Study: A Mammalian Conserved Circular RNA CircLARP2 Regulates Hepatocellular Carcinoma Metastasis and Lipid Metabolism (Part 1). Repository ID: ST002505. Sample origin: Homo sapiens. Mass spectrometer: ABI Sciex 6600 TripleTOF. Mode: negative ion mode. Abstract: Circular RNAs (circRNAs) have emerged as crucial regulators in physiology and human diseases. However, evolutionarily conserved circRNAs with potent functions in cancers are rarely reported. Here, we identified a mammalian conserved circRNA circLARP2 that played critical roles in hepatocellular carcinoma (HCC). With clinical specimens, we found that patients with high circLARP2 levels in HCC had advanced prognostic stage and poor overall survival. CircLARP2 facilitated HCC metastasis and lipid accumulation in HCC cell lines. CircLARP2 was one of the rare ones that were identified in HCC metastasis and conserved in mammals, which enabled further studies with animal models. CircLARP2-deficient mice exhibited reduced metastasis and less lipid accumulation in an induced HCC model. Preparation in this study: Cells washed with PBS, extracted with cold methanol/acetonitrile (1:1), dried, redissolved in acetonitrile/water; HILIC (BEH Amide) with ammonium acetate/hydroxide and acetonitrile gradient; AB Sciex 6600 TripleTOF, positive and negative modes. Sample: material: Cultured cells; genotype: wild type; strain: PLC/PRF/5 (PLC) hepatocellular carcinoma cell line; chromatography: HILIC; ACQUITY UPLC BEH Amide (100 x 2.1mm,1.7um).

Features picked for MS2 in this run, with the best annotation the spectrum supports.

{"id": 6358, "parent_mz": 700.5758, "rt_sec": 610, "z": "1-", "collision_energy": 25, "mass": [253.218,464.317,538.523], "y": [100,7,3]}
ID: [M-H]- of HexCer 34:0;O2, C40H79NO8.
Peak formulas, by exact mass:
  253.218: C16H29O2-

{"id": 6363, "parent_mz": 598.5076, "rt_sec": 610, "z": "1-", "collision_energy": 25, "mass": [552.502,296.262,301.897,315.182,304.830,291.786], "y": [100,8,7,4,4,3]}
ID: Composition C35H68NO6-; not identified further. Class: Sphingolipids.
Peak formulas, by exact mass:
  315.182: C16H27O6-
  552.502: C34H66NO4- (loss of CH2O2)

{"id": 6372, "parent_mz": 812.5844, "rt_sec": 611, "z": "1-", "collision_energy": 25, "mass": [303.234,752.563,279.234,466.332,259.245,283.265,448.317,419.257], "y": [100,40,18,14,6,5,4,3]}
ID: C45H83NO9P-; most likely C44H82NO7P as [M+HCOO]-. No structure assigned. Class: Glycerophospholipids.
Peak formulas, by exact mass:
  259.245: C19H31-
  279.234: C18H31O2-
  283.265: C18H35O2-
  303.234: C20H31O2-
  466.332: C23H49NO6P-
  752.563: C43H79NO7P- (loss of C2H4O2)

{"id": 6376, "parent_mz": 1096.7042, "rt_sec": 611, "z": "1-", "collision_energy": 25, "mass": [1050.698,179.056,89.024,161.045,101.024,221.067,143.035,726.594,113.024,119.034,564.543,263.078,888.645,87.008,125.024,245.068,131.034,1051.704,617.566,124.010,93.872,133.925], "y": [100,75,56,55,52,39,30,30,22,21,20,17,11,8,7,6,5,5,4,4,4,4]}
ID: Composition C55H102NO20-; not identified further. Class: Sphingolipids.
Peak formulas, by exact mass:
  87.008: C3H3O3-
  119.034: C4H7O4-
  143.035: C6H7O4-
  161.045: C6H9O5-
  179.056: C6H11O6-
  221.067: C8H13O7-
  245.068: C10H13O7-
  263.078: C10H15O8-
  888.645: C48H90NO13-
  1050.698: C54H100NO18- (loss of CH2O2)

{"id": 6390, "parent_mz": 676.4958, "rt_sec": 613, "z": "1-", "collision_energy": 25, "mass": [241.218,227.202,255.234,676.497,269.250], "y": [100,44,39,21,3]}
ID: Lipid: PE 15:0_16:0 (C36H72NO8P, [M-H]-).
Peak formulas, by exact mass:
  227.202: C14H27O2-
  241.218: C15H29O2-
  255.234: C16H31O2-
  676.497: C36H71NO8P- precursor

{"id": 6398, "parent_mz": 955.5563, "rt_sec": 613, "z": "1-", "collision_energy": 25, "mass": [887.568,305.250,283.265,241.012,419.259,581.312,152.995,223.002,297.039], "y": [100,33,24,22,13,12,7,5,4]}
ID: [M-H+HCOONa]- of PI 38:3, C47H85O13P. Another ion of the same compound would help confirm this.
Peak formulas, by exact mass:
  283.265: C18H35O2-
  305.250: C20H33O2-
  581.312: C27H50O11P-

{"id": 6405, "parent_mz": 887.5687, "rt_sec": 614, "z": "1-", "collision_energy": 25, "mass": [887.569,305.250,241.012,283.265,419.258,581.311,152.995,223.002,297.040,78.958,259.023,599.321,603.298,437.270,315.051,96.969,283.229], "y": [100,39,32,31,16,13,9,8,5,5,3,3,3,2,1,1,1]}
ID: PI 18:0_20:3, C47H85O13P, [M-H]-; phosphatidylinositol by its class-specific fragments. Co-elutes with 6398, which gives this ion as a fragment: possibly formed in the source.
Peak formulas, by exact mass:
  152.995: C3H6O5P-
  223.002: C6H8O7P-
  241.012: C6H10O8P-
  259.023: C6H12O9P-
  283.265: C18H35O2-
  305.250: C20H33O2-
  419.258: C21H40O6P-
  581.311: C27H50O11P-
  599.321: C27H52O12P-
  603.298: C29H48O11P-
  887.569: C47H84O13P- precursor

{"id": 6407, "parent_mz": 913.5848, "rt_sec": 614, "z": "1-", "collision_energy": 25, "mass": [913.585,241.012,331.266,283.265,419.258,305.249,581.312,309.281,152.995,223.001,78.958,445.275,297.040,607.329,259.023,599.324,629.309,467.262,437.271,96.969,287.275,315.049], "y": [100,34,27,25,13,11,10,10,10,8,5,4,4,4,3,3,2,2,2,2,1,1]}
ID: phosphatidylinositol; PI 40:4; C49H87O13P; [M-H]-. Only the total of carbons and double bonds is known.
Peak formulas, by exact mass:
  223.001: C6H8O7P-
  241.012: C6H10O8P-
  259.023: C6H12O9P-
  283.265: C18H35O2-
  297.040: C9H14O9P-
  305.249: C20H33O2-
  309.281: C20H37O2-
  331.266: C22H35O2-
  419.258: C21H40O6P-
  437.271: C28H37O4-
  445.275: C30H37O3-
  467.262: C32H35O3-
  581.312: C27H50O11P-
  599.324: C27H52O12P-
  607.329: C29H52O11P-
  913.585: C49H86O13P- precursor

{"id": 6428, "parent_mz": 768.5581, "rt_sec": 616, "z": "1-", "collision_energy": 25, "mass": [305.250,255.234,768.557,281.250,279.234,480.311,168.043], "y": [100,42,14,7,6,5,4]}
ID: Composition C43H79NO8P-; not identified further. Class: Glycerophospholipids.
Peak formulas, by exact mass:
  255.234: C16H31O2-
  279.234: C18H31O2-
  281.250: C18H33O2-
  305.250: C20H33O2-
  480.311: C23H47NO7P-
  768.557: C43H79NO8P- precursor

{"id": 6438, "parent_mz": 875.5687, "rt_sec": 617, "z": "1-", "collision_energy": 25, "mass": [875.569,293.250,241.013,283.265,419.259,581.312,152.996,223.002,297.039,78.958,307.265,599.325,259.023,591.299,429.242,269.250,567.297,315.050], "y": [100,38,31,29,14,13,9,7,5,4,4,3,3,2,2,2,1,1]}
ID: Head-group and chain ions give phosphatidylinositol: PI 18:0_19:2, C46H85O13P, [M-H]-.
Peak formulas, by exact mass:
  152.996: C3H6O5P-
  223.002: C6H8O7P-
  241.013: C6H10O8P-
  259.023: C6H12O9P-
  269.250: C17H33O2-
  283.265: C18H35O2-
  293.250: C19H33O2-
  297.039: C9H14O9P-
  307.265: C20H35O2-
  419.259: C21H40O6P-
  429.242: C22H38O6P-
  581.312: C27H50O11P-
  875.569: C46H84O13P- precursor

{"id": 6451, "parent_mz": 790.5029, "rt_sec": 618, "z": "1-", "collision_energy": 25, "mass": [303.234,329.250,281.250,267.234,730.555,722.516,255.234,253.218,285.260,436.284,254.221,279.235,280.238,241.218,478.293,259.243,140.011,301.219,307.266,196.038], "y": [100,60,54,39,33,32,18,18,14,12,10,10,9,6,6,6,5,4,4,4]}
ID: [M-H+HCOONa]- of PE O-36:5, C41H74NO7P. Another ion of the same compound would help confirm this.
Peak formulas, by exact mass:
  241.218: C15H29O2-
  253.218: C16H29O2-
  255.234: C16H31O2-
  259.243: C19H31-
  267.234: C17H31O2-
  281.250: C18H33O2-
  285.260: C21H33-
  301.219: C20H29O2-
  303.234: C20H31O2-
  307.266: C20H35O2-
  329.250: C22H33O2-
  478.293: C21H46NNaO7P-
  722.516: C41H73NO7P- (loss of CHNaO2)

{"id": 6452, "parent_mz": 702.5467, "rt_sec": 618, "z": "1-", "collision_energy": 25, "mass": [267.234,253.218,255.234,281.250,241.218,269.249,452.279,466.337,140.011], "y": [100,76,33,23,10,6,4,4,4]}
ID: [M-H]- of PC O-31:1, C39H78NO7P.
Peak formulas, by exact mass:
  241.218: C15H29O2-
  253.218: C16H29O2-
  255.234: C16H31O2-
  267.234: C17H31O2-
  269.249: C17H33O2-
  281.250: C18H33O2-
  452.279: C21H43NO7P-

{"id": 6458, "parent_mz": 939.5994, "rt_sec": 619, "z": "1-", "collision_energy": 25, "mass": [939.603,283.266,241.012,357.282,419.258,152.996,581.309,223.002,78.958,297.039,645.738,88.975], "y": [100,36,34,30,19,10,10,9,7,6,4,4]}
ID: PI 18:0_24:5, C51H89O13P, [M-H]-; phosphatidylinositol by its class-specific fragments. Chain lengths come from the fragments; sn-positions and double-bond positions are open.
Peak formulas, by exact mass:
  78.958: O3P-
  152.996: C3H6O5P-
  223.002: C6H8O7P-
  241.012: C6H10O8P-
  283.266: C18H35O2-
  297.039: C9H14O9P-
  357.282: C24H37O2-
  419.258: C21H40O6P-
  939.603: C51H88O13P- precursor

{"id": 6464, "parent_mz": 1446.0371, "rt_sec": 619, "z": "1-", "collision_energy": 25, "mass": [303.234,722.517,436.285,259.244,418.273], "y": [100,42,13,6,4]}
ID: Composition C82H147N2O14P2-; not identified further. Class: Glycerophospholipids. Another ion of the same compound would help confirm this.
Peak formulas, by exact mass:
  259.244: C19H31-
  303.234: C20H31O2-
  436.285: C21H43NO6P-

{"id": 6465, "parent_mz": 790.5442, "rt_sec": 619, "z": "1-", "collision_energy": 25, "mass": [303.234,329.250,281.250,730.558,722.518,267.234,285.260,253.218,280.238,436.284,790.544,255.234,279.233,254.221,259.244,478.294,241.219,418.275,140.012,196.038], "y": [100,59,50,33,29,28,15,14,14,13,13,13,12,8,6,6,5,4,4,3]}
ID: C45H77NO8P-; most likely C45H78NO8P as [M-H]-. No structure assigned. Class: Glycerophospholipids.
Peak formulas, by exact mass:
  241.219: C15H29O2-
  253.218: C16H29O2-
  255.234: C16H31O2-
  259.244: C19H31-
  267.234: C17H31O2-
  279.233: C18H31O2-
  281.250: C18H33O2-
  285.260: C21H33-
  303.234: C20H31O2-
  329.250: C22H33O2-
  436.284: C21H43NO6P-
  478.294: C23H45NO7P-
  722.518: C41H73NO7P- (loss of C4H4O)
  790.544: C45H77NO8P- precursor

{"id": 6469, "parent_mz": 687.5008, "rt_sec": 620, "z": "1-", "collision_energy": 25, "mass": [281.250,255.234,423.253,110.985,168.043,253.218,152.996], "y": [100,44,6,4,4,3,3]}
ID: Composition C38H72O8P-; not identified further. Class: Glycerophospholipids.
Peak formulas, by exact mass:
  110.985: CH4O4P-
  255.234: C16H31O2-
  281.250: C18H33O2-
  423.253: C20H40O7P-

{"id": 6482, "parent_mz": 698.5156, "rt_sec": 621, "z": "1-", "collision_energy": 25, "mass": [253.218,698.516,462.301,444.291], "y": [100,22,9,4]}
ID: Composition C39H73NO7P-; not identified further. Class: Glycerophospholipids.
Peak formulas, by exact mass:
  253.218: C16H29O2-
  462.301: C23H45NO6P-
  698.516: C39H73NO7P- precursor

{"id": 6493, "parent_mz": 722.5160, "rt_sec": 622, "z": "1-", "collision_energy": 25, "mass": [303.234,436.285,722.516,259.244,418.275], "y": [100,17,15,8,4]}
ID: Composition C41H73NO7P-; not identified further. Class: Glycerophospholipids. Co-elutes with 6465, which gives this ion as a fragment: possibly formed in the source.
Peak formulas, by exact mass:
  259.244: C19H31-
  303.234: C20H31O2-
  418.275: C21H41NO5P-
  436.285: C21H43NO6P-
  722.516: C41H73NO7P- precursor
